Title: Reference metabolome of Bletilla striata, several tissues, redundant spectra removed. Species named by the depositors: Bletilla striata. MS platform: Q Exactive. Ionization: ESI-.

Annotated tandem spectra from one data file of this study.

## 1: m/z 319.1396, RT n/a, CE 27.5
strong (>30%): 129.0557 [C6H9O3-] 147.0662 [C6H11O4-] 189.0766 [C8H13O5-]
medium (5-30%): 59.0138 [C2H3O2-] 99.0815 [C6H11O-] 101.0608 [C5H9O2-] 127.0765 [C7H11O2-] 319.1401 [C14H23O8- (precursor)]
weak (<5%): 71.0501 [C4H7O-] 171.0662 [C8H11O4-]
Assignment: The ion is C14H23O8-.

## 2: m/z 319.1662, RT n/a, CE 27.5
strong (>30%): 129.1035 [C6H13N2O-] 164.0716 [C9H10NO2-] 171.1140 [C8H15N2O2-] 233.1658 [C14H21N2O- (C3H2O3 lost)] 319.1662 [C17H23N2O4- (precursor)]
medium (5-30%): 58.0298 [C2H4NO-] 72.0090 [C2H2NO2-] 91.0554 [C7H7-] 147.0453 [C9H7O2-] 154.0873 [C8H12NO2-]
Assignment: The ion is C17H23N2O4-.

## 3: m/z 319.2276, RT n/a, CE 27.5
strong (>30%): 319.2276 [C20H31O3- (precursor)]
medium (5-30%): 59.0138 [C2H3O2-] 73.0295 [C3H5O2-] 273.2223 291.2330 [C19H31O2- (CO lost)]
weak (<5%): 58.0059 71.0137 [C3H3O2-] 139.0763 [C8H11O2-] 261.2224 [C18H29O- (C2H2O2 lost)] 301.2181 [C20H29O2- (H2O lost)]
Assignment: The ion is C20H31O3-.

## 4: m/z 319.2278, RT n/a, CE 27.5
strong (>30%): 319.2276 [C20H31O3- (precursor)]
medium (5-30%): 59.0138 [C2H3O2-] 73.0295 [C3H5O2-]
weak (<5%): 58.0059 71.0138 [C3H3O2-] 72.9929 [C2HO3-] 139.0764 [C8H11O2-] 250.1566 273.2221 291.2333 [C19H31O2- (CO lost)]
Assignment: The ion is C20H31O3-.

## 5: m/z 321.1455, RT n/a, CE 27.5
strong (>30%): 136.0767 [C8H10NO-]
medium (5-30%): 59.0137 [C2H3O2-] 112.0403 [C5H6NO2-] 124.0402 [C6H6NO2-] 137.0608 [C8H9O2-] 138.0560 [C7H8NO2-] 138.0924 [C8H12NO-] 184.0613 [C8H10NO4-] 259.1452 [C15H19N2O2- (CH2O3 lost)] 321.1450 [C16H21N2O5- (precursor)]
Assignment: C16H21N2O5-; most likely C16H22N2O5 as [M-H]-. No structure assigned.

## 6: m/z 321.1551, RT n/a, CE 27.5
strong (>30%): 59.0138 [C2H3O2-]
medium (5-30%): 136.0768
weak (<5%): 71.0138 [C3H3O2-] 85.0295 89.0243 101.0244 113.0244 138.0556 138.0920 259.1441
Assignment: C14H25O8-; most likely C14H26O8 as [M-H]-. No structure assigned.

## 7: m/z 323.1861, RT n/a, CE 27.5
strong (>30%): 209.1181 [C12H17O3-] 305.1758
medium (5-30%): 59.0138 [C2H3O2-] 107.0502 [C7H7O-] 125.0973 [C8H13O-] 153.0921 [C9H13O2-] 197.1181 [C11H17O3-] 287.1650 306.1786 323.1868 [C18H27O5- (precursor)]
Assignment: C18H27O5-; most likely C18H28O5 as [M-H]-. No structure assigned.
Possible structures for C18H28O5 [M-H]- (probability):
- 13% CCC=CCC1(O)C(=O)C=CC1(O)CCCCCCCC(=O)O (in silico)
- 87% something else

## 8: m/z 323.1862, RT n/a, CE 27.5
strong (>30%): 209.1181 [C12H17O3-] 305.1756 323.1858 [C18H27O5- (precursor)]
medium (5-30%): 59.0137 [C2H3O2-] 107.0501 [C7H7O-] 125.0970 [C8H13O-] 153.0920 [C9H13O2-] 197.1182 [C11H17O3-] 207.1026 [C12H15O3-] 287.1651
Assignment: C18H27O5-; most likely C18H28O5 as [M-H]-. No structure assigned.
Possible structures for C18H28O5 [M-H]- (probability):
- 13% CCC=CCC1(O)C(=O)C=CC1(O)CCCCCCCC(=O)O (in silico)
- 87% something else

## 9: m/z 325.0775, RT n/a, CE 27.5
strong (>30%): 119.0503 [C8H7O-] 133.0507 [C5H9O4-] 163.0402 [C9H7O3-]
medium (5-30%): 59.0139 [C2H3O2-] 71.0138 [C3H3O2-] 87.0087 [C3H3O3-] 101.0244 [C4H5O3-] 163.0605
weak (<5%): 85.0294 113.0243
Assignment: Formula C11H18O11 ([M-H]-), rings plus double bonds: 3. No structure assigned.

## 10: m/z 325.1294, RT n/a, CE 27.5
strong (>30%): 99.0816 [C6H11O-] 127.0766 [C7H11O2-] 129.0558 [C6H9O3-] 189.0769 [C8H13O5-]
medium (5-30%): 57.0345 [C3H5O-] 59.0138 [C2H3O2-] 153.0559 [C8H9O3-] 163.0401 [C9H7O3-] 289.1811 307.1913
Assignment: C16H21O7-; most likely C16H22O7 as [M-H]-. No structure assigned.

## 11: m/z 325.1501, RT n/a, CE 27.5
strong (>30%): 59.0138 [C2H3O2-] 119.0503 [C8H7O-]
medium (5-30%): 61.9883 71.0138 [C3H3O2-] 134.0472 163.0400 [C9H7O3-] 265.1283
weak (<5%): 89.0245 101.0245 [C4H5O3-] 161.0453 [C6H9O5-]
Assignment: The ion is C13H25O9-.

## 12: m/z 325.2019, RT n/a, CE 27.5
strong (>30%): 249.1859 [C16H25O2- (C2H4O3 lost)] 293.1759 [C17H25O4- (CH4O lost)] 325.2023 [C18H29O5- (precursor)]
medium (5-30%): 275.1652 [C17H23O3- (CH6O2 lost)] 281.2118 294.1789
weak (<5%): 121.0295 122.0374 167.1441 [C11H19O-] 307.1921 [C18H27O4- (H2O lost)]
Assignment: C18H29O5-; most likely C18H30O5 as [M-H]-. No structure assigned.
Possible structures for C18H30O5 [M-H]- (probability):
- 19% 11-(2-methoxy-3,4-dimethyl-5-oxofuran-2-yl)undecanoic acid, COC1(CCCCCCCCCCC(=O)O)OC(=O)C(C)=C1C
- 5% COC(=O)CCCCCCCCCCC1(O)OC(=O)C(C)=C1C
- 3% CCC=C(C)C=CCCCC1(OC)CC(C)C(CC(=O)O)OO1
- 73% something else

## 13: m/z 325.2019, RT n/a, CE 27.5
strong (>30%): 197.1178 199.1336 227.1287 [C12H19O4- (C6H10O lost)] 229.1442
medium (5-30%): 151.1129 [C10H15O-] 153.1283 [C10H17O-] 215.1288 [C11H19O4-] 263.2018 [C17H27O2- (CH2O3 lost)] 307.1907 325.2027 [C18H29O5- (precursor)]
Assignment: C18H29O5-; most likely C18H30O5 as [M-H]-. No structure assigned.

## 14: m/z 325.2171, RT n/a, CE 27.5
strong (>30%): 149.0972 [C10H13O-] 163.1129 [C11H15O-] 183.0121 325.2177 [C22H29O2- (precursor)]
medium (5-30%): 184.0194
weak (<5%): 150.1011 164.1159 170.0046 197.0276 216.0095
Assignment: C22H29O2-; most likely C22H30O2 as [M-H]-. No structure assigned.
Possible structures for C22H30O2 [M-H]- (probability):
- 19% Cc1cc(Cc2cc(C)cc(C(C)(C)C)c2O)c(O)c(C(C)C)c1
- 5% Cc1cc(Cc2cccc(C(C)(C)C)c2O)c(O)c(C(C)(C)C)c1
- 4% Cc1cc(Cc2cc(C(C)(C)C)ccc2O)c(O)c(C(C)(C)C)c1
- 3% Cc1cc(O)c(C(C)C)cc1Cc1cc(C(C)(C)C)c(O)cc1C
- 3% Cc1cc(C(C)(C)C)cc(Cc2cc(C(C)(C)C)ccc2O)c1O (in silico)
- 66% something else

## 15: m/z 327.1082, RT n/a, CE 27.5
strong (>30%): 165.0557 [C9H9O3-]
medium (5-30%): 59.0138 [C2H3O2-] 93.0346 [C6H5O-] 119.0503 [C8H7O-] 121.0659 [C8H9O-] 149.0244 [C8H5O3-] 163.0400 [C9H7O3-] 211.0762 [C14H11O2-] 283.0974
weak (<5%): 239.1075
Assignment: C15H19O8-; most likely C15H20O8 as [M-H]-. No structure assigned.

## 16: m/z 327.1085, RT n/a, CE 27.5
strong (>30%): 59.0138 [C2H3O2-] 71.0138 [C3H3O2-] 73.0294 [C3H5O2-] 93.0345 [C6H5O-] 101.0244 [C4H5O3-] 119.0503 [C8H7O-] 163.0400 [C9H7O3-]
medium (5-30%): 143.0502 [C10H7O-] 265.0866 283.0974
Assignment: C15H19O8-; most likely C15H20O8 as [M-H]-. No structure assigned.

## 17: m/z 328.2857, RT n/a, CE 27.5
strong (>30%): 70.0298 [C3H4NO-] 328.2855 [C19H38NO3- (precursor)]
medium (5-30%): 86.0247 [C3H4NO2-] 239.2380 [C16H31O- (C3H7NO2 lost)] 266.2488 [C17H32NO- (C2H6O2 lost)] 280.2645 296.2592 300.2906
weak (<5%): 237.2222 281.2679
Assignment: C19H38NO3-; most likely C19H39NO3 as [M-H]-. No structure assigned.
Possible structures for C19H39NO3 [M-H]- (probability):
- 45% N-[(2S,3R)-1,3-dihydroxyoctadecan-2-yl]formamide, CCCCCCCCCCCCCCCC(O)C(CO)NC=O
- 55% something else

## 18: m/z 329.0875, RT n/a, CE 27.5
strong (>30%): 122.0373 [C7H6O2-•] 123.0454 [C7H7O2-]
medium (5-30%): 59.0137 [C2H3O2-] 71.0137 [C3H3O2-] 101.0241 [C4H5O3-] 161.0456 [C6H9O5-] 165.0558 [C9H9O3-] 167.0350 [C8H7O4-] 329.0879 [C14H17O9- (precursor)]
weak (<5%): 149.0242 [C8H5O3-]
Assignment: C14H17O9-; most likely C14H18O9 as [M-H]-. No structure assigned. Likely class: Organooxygen compounds.

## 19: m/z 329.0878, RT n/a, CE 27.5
strong (>30%): 122.0374 [C7H6O2-•]
medium (5-30%): 71.0138 [C3H3O2-] 123.0461 [C7H7O2-] 161.0456 [C6H9O5-] 165.0557 [C9H9O3-]
weak (<5%): 73.0294 85.0295 101.0246 [C4H5O3-] 113.0246 329.0876 [C14H17O9- (precursor)]
Assignment: C14H17O9-; most likely C14H18O9 as [M-H]-. No structure assigned.

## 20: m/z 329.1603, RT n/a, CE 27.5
strong (>30%): 59.0138 [C2H3O2-] 225.1494 [C13H21O3-]
medium (5-30%): 226.1530 269.1389
weak (<5%): 60.0169 70.0381 171.1018 207.1379 209.1162 329.1617 [C16H25O7- (precursor)]
Assignment: The ion is C16H25O7-.

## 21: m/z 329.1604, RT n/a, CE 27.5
strong (>30%): 59.0138 [C2H3O2-] 225.1494 [C13H21O3-]
medium (5-30%): 226.1530 269.1392
weak (<5%): 207.1376 209.1179 270.1423 287.1483 329.1603 [C16H25O7- (precursor)]
Assignment: The ion is C16H25O7-.

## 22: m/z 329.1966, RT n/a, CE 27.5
strong (>30%): 111.0815 [C7H11O-] 125.0972 [C8H13O-] 173.1181 [C9H17O3-] 329.1969 [C17H29O6- (precursor)]
medium (5-30%): 59.0137 [C2H3O2-] 83.0502 [C5H7O-] 159.1024 [C8H15O3-] 173.0819 [C8H13O4-] 187.0972 311.1860
Assignment: C17H29O6-; most likely C17H30O6 as [M-H]-. No structure assigned.
Possible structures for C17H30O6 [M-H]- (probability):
- 16% O=C(O)CCCCCCCOC(=O)CCCCCCCC(=O)O (in silico)
- 84% something else

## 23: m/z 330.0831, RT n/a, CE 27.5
strong (>30%): 59.0138 [C2H3O2-] 71.0138 [C3H3O2-] 89.0244 [C3H5O3-] 168.0302 [C7H6NO4-] 330.0826 [C13H16NO9- (precursor)]
medium (5-30%): 101.0244 [C4H5O3-] 113.0245 [C5H5O3-] 119.0350 [C4H7O4-] 152.0353 [C7H6NO3-] 210.0406 [C9H8NO5-]
Assignment: C13H16NO9-; most likely C13H17NO9 as [M-H]-. No structure assigned.
Possible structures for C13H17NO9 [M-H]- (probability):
- 15% O=[N+]([O-])c1ccc(O)c(COC2OC(CO)C(O)C(O)C2O)c1 (in silico)
- 85% something else

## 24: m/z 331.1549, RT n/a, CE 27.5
strong (>30%): 231.1388 [C15H19O2-] 259.1336 331.1548 [C19H23O5- (precursor)]
medium (5-30%): 161.0608 [C10H9O2-] 173.0607 [C11H9O2-] 187.0405 [C11H7O3-] 187.0763 [C12H11O2-] 230.0943 232.1418 303.1598
Assignment: The ion is C19H23O5-.

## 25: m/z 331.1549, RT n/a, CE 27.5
strong (>30%): 146.0373 [C9H6O2-•] 187.0400 [C11H7O3-] 188.0477 [C11H8O3-•] 295.1338 313.1446 [C19H21O4- (H2O lost)] 331.1549 [C19H23O5- (precursor)]
medium (5-30%): 159.0451 [C10H7O2-] 269.1183 [C17H17O3- (C2H6O2 lost)] 269.1543 287.1292 [C17H19O4- (C2H4O lost)]
Assignment: The ion is C19H23O5-.

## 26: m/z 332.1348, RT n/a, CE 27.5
strong (>30%): 152.0716 [C8H10NO2-]
medium (5-30%): 59.0137 [C2H3O2-] 124.0768 [C7H10NO-] 332.1347 [C14H22NO8- (precursor)]
weak (<5%): 71.0137 [C3H3O2-] 85.0296 89.0243 101.0243 137.0482 153.0750
Assignment: C14H22NO8-; most likely C14H23NO8 as [M-H]-. No structure assigned.

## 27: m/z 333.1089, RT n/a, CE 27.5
strong (>30%): 241.0983 [C14H13N2O2- (C2H4O4 lost)] 271.1087 289.1194 [C15H17N2O4- (CO2 lost)]
medium (5-30%): 122.0613 [C7H8NO-] 138.0565 [C7H8NO2-] 217.0746 [C12H11NO3-•] 243.1140 [C14H15N2O2- (C2H2O4 lost)] 246.1130 290.1245 333.1097 [C16H17N2O6- (precursor)]
Assignment: C16H17N2O6-; most likely C16H18N2O6 as [M-H]-. No structure assigned.

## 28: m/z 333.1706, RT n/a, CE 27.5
strong (>30%): 211.1339 [C12H19O3-]
medium (5-30%): 109.0295 [C6H5O2-] 121.0295 [C7H5O2-] 183.1389 [C11H19O2-] 212.1375 239.0717 289.1445 [C17H21O4- (C2H4O lost)] 333.1704 [C19H25O5- (precursor)]
weak (<5%): 193.1237 315.1595
Assignment: The ion is C19H25O5-.

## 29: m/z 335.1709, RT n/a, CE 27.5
strong (>30%): 59.0138 [C2H3O2-] 335.1710 [C15H27O8- (precursor)]
medium (5-30%): 71.0138 [C3H3O2-] 89.0244 [C3H5O3-] 101.0244 [C4H5O3-] 113.0245 [C5H5O3-] 119.0349 [C4H7O4-] 127.1129 [C8H15O-] 155.1077 [C9H15O2-] 173.1181 [C9H17O3-]
Assignment: C15H27O8-; most likely C15H28O8 as [M-H]-. No structure assigned.

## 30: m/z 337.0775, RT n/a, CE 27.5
strong (>30%): 337.0776 [C12H17O11- (precursor)]
medium (5-30%): 85.0295 [C4H5O2-] 99.0089 [C4H3O3-] 113.0244 [C5H5O3-] 113.9958 [C4H2O4-•] 115.0040 [C4H3O4-] 157.0139 [C6H5O5-] 174.0168 [C6H6O6-•] 277.0564 [C10H13O9- (C2H4O2 lost)]
weak (<5%): 71.0139 [C3H3O2-]
Assignment: C12H18O11, seen as [M-H]-. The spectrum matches ascorbyl glucoside, O=C1OC(C(O)CO)C(O)=C1OC1OC(CO)C(O)C(O)C1O (MSI level 2). Isomers are not excluded.

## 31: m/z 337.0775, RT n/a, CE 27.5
strong (>30%): 337.0773 [C12H17O11- (precursor)]
medium (5-30%): 85.0293 [C4H5O2-] 113.0243 [C5H5O3-] 113.9958 [C4H2O4-•] 115.0037 [C4H3O4-] 157.0141 [C6H5O5-] 174.0167 [C6H6O6-•] 277.0560
weak (<5%): 71.0138 [C3H3O2-] 99.0084 [C4H3O3-]
Assignment: Level 2: ascorbyl glucoside | C12H18O11 | [M-H]- | O=C1OC(C(O)CO)C(O)=C1OC1OC(CO)C(O)C(O)C1O No standard was run, so an isomer is possible.

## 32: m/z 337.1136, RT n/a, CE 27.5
strong (>30%): 59.0138 [C2H3O2-]
medium (5-30%): 71.0138 [C3H3O2-] 85.0295 [C4H5O2-] 89.0245 [C3H5O3-] 101.0242 [C4H5O3-] 113.0245 [C5H5O3-] 113.9959 [C4H2O4-•] 115.0040 [C4H3O4-] 174.0169 [C6H6O6-•] 277.0564 [C10H13O9- (C3H8O lost)]
Assignment: The ion is C13H21O10-.

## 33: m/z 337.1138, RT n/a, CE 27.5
strong (>30%): 59.0138 [C2H3O2-]
medium (5-30%): 71.0138 [C3H3O2-] 85.0295 [C4H5O2-] 89.0243 [C3H5O3-] 101.0243 [C4H5O3-] 113.0245 [C5H5O3-] 113.9958 [C4H2O4-•] 115.0038 [C4H3O4-] 174.0168 [C6H6O6-•] 277.0561
Assignment: The ion is C13H21O10-.

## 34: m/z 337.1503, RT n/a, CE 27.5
strong (>30%): 59.0138 [C2H3O2-]
weak (<5%): 60.0172 175.0267 176.0350 225.0468
Assignment: The ion is C14H25O9-.

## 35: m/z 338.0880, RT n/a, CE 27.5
strong (>30%): 175.0273 [C9H5NO3-•] 176.0351 [C9H6NO3-] 338.0879 [C15H16NO8- (precursor)]
medium (5-30%): 146.0247
weak (<5%): 59.0137 92.0505 120.0455 147.0330 148.0405 [C8H6NO2-] 177.0390
Assignment: C15H16NO8-; most likely C15H17NO8 as [M-H]-. No structure assigned.
Possible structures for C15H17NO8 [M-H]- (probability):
- 9% O=c1[nH]c2ccccc2c(O)c1OC1OC(CO)C(O)C(O)C1O (in silico)
- 8% O=c1[nH]c2ccccc2c(OC2OC(CO)C(O)C(O)C2O)c1O
- 83% something else

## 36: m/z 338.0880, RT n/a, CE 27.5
strong (>30%): 175.0273 [C9H5NO3-•] 176.0351 [C9H6NO3-] 338.0878 [C15H16NO8- (precursor)]
weak (<5%): 59.0137 92.0505 135.0452 146.0246 147.0323 148.0406 [C8H6NO2-] 177.0388
Assignment: C15H16NO8-; most likely C15H17NO8 as [M-H]-. No structure assigned.
Possible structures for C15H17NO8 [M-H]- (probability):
- 9% O=c1[nH]c2ccccc2c(O)c1OC1OC(CO)C(O)C(O)C1O (in silico)
- 8% O=c1[nH]c2ccccc2c(OC2OC(CO)C(O)C(O)C2O)c1O
- 83% something else

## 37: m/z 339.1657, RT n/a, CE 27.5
strong (>30%): 59.0138 [C2H3O2-]
medium (5-30%): 279.1451 [C12H23O7- (C2H4O2 lost)]
weak (<5%): 71.0138 73.0293 85.0293 101.0242 [C4H5O3-] 113.0242 133.0297 161.0456 177.0194
Assignment: The ion is C14H27O9-.

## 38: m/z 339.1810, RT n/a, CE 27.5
strong (>30%): 143.0713 [C7H11O3-] 169.1232 [C10H17O2-] 213.1131 [C11H17O4-]
medium (5-30%): 59.0138 [C2H3O2-] 125.0608 [C7H9O2-] 151.1128 [C10H15O-] 170.1269 193.0175 339.1826 [C18H27O6- (precursor)]
weak (<5%): 97.0658 [C6H9O-]
Assignment: C18H27O6-; most likely C18H28O6 as [M-H]-. No structure assigned.
